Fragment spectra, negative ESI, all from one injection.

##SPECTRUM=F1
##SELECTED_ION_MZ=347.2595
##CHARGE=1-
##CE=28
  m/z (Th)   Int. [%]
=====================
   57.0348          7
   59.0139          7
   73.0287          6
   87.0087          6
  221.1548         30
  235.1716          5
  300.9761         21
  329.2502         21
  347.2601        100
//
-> The ion is C22H35O3-. Estimated probability 0.99. Eluted at 4.5 min.
Chance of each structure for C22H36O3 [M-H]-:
CCCCCC(O)C=CC1CC2CC(C2)C1CC=CCCCC(=O)O, p=9%
CC(CCCCCC1C(=O)CCC1C=CCC1CCCCC1)C(=O)O, p=4%
something else, p=87%
Fragment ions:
347.2601 C22H35O3- (precursor)
329.2502 C22H33O2- (H2O lost)
235.1716 C15H23O2-
221.1548 C14H21O2-
87.0087 C3H3O3-
73.0287 C3H5O2-
59.0139 C2H3O2-
57.0348 C3H5O-

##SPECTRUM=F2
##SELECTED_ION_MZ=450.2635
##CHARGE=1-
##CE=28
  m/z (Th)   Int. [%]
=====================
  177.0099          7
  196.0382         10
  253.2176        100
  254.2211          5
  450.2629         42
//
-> Lipid: LPE 16:1 (C21H42NO7P, [M-H]-). Eluted at 4.5 min.
Fragment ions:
450.2629 C21H41NO7P- (precursor)
253.2176 C16H29O2-
196.0382 C5H11NO5P-

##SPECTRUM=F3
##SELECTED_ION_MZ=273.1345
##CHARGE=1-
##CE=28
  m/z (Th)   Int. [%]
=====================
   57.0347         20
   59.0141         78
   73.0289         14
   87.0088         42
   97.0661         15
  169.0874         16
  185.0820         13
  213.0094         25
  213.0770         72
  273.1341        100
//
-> The ion is C13H21O6-. Estimated probability 1.00. Eluted at 4.5 min.
Fragment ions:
273.1341 C13H21O6- (precursor)
213.0770 C10H13O5- (C3H8O lost)
185.0820 C9H13O4- (C4H8O2 lost)
169.0874 C9H13O3-
97.0661 C6H9O-
87.0088 C3H3O3-
73.0289 C3H5O2-
59.0141 C2H3O2-
57.0347 C3H5O-

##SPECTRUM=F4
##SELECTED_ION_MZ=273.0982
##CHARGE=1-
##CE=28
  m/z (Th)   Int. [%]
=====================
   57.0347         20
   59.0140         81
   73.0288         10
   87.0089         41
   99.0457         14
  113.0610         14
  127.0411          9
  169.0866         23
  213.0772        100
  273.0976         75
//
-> The ion is C12H17O7-. Estimated probability 0.99. Eluted at 4.5 min.
Fragment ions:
273.0976 C12H17O7- (precursor)
213.0772 C10H13O5- (C2H4O2 lost)
169.0866 C9H13O3-
127.0411 C6H7O3-
113.0610 C6H9O2-
99.0457 C5H7O2-
87.0089 C3H3O3-
73.0288 C3H5O2-
59.0140 C2H3O2-
57.0347 C3H5O-

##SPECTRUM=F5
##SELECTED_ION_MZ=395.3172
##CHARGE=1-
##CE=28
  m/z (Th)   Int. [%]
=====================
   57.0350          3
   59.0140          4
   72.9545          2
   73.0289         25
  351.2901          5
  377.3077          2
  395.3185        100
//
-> The ion is C24H43O4-. Estimated probability 1.00. Eluted at 4.6 min.
Fragment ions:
395.3185 C24H43O4- (precursor)
377.3077 C24H41O3- (H2O lost)
351.2901 C22H39O3- (C2H4O lost)
73.0289 C3H5O2-
59.0140 C2H3O2-
57.0350 C3H5O-

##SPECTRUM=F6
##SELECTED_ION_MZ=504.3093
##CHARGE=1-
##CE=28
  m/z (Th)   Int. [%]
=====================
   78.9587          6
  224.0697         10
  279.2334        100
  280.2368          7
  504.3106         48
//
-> Ion C25H47NO7P-, likely [M-H]- of C25H48NO7P; structure open. Likely class: Glycerophospholipids. Estimated probability 0.99. Eluted at 4.5 min.
Chance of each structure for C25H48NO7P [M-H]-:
CCCCCC=CCC=CCCCCCCCC(=O)OCC(O)COP(=O)(O)OCCN(C)C (in silico), p=13%
CCCCCC=CCC=CCCCCCCCC(=O)OC(CO)COP(=O)(O)OCCN(C)C, p=13%
something else, p=74%
Fragment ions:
504.3106 C25H47NO7P- (precursor)
279.2334 C18H31O2-
224.0697 C7H15NO5P-
78.9587 O3P-

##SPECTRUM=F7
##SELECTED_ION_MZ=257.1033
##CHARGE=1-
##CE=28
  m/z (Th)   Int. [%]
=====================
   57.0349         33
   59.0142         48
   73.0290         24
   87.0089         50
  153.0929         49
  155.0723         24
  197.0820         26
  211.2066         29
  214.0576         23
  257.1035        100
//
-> The ion is C12H17O6-. Estimated probability 0.99. Eluted at 4.6 min.
Fragment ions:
257.1035 C12H17O6- (precursor)
197.0820 C10H13O4- (C2H4O2 lost)
155.0723 C8H11O3-
153.0929 C9H13O2-
87.0089 C3H3O3-
73.0290 C3H5O2-
59.0142 C2H3O2-
57.0349 C3H5O-

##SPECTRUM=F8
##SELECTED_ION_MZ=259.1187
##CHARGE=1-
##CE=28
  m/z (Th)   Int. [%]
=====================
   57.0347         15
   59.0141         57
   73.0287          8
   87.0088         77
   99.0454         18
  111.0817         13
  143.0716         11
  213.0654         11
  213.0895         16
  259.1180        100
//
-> The ion is C12H19O6-. Estimated probability 1.00. Eluted at 4.6 min.
Fragment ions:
259.1180 C12H19O6- (precursor)
143.0716 C7H11O3-
111.0817 C7H11O-
99.0454 C5H7O2-
87.0088 C3H3O3-
73.0287 C3H5O2-
59.0141 C2H3O2-
57.0347 C3H5O-

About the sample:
Species: Mus musculus
Instrument: Thermo Q Exactive HF hybrid Orbitrap
Study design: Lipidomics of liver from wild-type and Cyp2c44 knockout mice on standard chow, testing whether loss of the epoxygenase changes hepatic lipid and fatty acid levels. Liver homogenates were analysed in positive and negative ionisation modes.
Medium: standard chow diet
Material: liver
Study: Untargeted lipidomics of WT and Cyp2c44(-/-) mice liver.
